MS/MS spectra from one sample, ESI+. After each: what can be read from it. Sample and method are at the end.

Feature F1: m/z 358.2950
strong (>30%): 67.0549 [C5H7+] 69.0705 [C5H9+] 79.0548 [C6H7+] 81.0341 81.0704 [C6H9+] 93.0703 [C7H9+] 95.0859 [C7H11+] 99.0807 [C6H11O+] 105.0701 [C8H9+] 107.0858 [C8H11+] 109.0650 [C7H9O+] 121.1013 [C9H13+]
medium (5-30%): 55.0550 [C4H7+] 57.0342 [C3H5O+] 71.0498 [C4H7O+] 83.0497 [C5H7O+] 83.0861 [C6H11+] 87.0446 91.0547 [C7H7+] 95.0496 [C6H7O+] 97.0651 [C6H9O+] 109.1014 [C8H13+] 119.0858 [C9H11+] 121.0651 [C8H9O+] 123.0806 [C8H11O+] 125.0963 [C8H13O+] 127.0755 131.0854 [C10H11+] 133.1013 [C10H13+] 135.1168 [C10H15+] 139.1117 [C9H15O+] 145.1009 [C11H13+] 147.1169 [C11H15+] 149.0962 159.1169 [C12H15+ loss of C8H25NO4] 340.2852
Interpretation: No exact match. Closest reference: 14-hydroxy-14-(hydroxymethyl)-5,9-dimethyltetracyclo[11.2.1.0,.0,]hexadecane-5-carboxylic acid, CC1(C(=O)O)CCCC2(C)C3CCC4CC3(CCC12)CC4(O)CO ([M+NH4]+ 354.2639), shifted by +4.0313 (+H4). That gives C20H36O4 ([M+NH4]+). Probably four more hydrogens; the site is not known. Treat the relationship as a lead only. Retention 379 s.

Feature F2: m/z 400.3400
strong (>30%): 85.0289 [C4H5O2+] 400.3423 [precursor]
medium (5-30%): 60.0815 [C3H10N+]
weak (<5%): 57.0342 144.1020 341.2686 [C20H37O4+ loss of C3H9N]
Interpretation: Composition C23H46NO4+; not identified further. Confidence 1.00. Retention 396 s.

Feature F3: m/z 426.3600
strong (>30%): 85.0290 [C4H5O2+] 426.3580 [precursor]
medium (5-30%): 60.0815 [C3H10N+] 86.0970 [C5H12N+] 184.0734
weak (<5%): 57.0343 69.0705 81.0705 95.0861 125.0000 144.1018 367.2848
Interpretation: Composition C25H48NO4+; not identified further. Confidence 1.00. Retention 404 s.

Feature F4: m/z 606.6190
strong (>30%): 59.0499 [C3H7O+]
medium (5-30%): 57.0707 [C4H9+] 115.1120 [C7H15O+] 117.0911 [C6H13O2+] 173.1535 [C10H21O2+]
weak (<5%): 57.0343 175.1331
Interpretation: Precursor ion composition C40H80NO2+; no structure assigned. Retention 592 s.

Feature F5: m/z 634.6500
strong (>30%): 59.0499 [C3H7O+]
medium (5-30%): 57.0707 [C4H9+] 89.0601 117.0907 [C6H13O2+] 173.1539 [C10H21O2+]
weak (<5%): 87.0447 [C4H7O2+] 93.1228 100.8681 182.9607 233.1736 315.1799
Interpretation: The ion is best explained as C42H84NO2+. Retention 603 s.

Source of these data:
Sample origin: Papio
MS platform: Q Exactive
Preparation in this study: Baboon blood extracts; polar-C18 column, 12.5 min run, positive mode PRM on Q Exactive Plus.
Sample: material: blood; method: polar-C18, positive PRM, Q Exactive Plus
Project: Massive UTEP BB Pos PRM 04192019
Accession: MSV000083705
